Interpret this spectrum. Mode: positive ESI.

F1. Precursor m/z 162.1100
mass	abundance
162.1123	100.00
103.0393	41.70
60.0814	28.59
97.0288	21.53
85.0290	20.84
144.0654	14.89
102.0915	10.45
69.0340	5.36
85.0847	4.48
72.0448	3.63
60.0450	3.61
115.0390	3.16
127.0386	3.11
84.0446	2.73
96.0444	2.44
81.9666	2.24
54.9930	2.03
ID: Ion formula C7H16NO3+; adduct and structure open. Retention time: 16 s.
Fragment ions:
  162.1123 = precursor
  103.0393 = C4H7O3+ loss of C3H9N
  102.0915 = C5H12NO+ loss of C2H4O2
  96.0444 = C5H6NO+ loss of C2H10O2
  85.0290 = C4H5O2+ loss of C3H11NO
  84.0446 = C4H6NO+ loss of C3H10O2
  72.0448 = C3H6NO+ loss of C4H10O2
  69.0340 = C4H5O+ loss of C3H11NO2
  60.0814 = C3H10N+
  60.0450 = C2H6NO+

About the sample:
Instrument: Q Exactive
Study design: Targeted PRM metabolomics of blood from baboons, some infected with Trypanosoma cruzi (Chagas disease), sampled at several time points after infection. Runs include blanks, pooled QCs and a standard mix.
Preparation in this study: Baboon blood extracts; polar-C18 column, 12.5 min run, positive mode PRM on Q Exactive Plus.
Run type: pooled QC
Method: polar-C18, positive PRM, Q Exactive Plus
Title: Massive UTEP BB Pos PRM 04192019
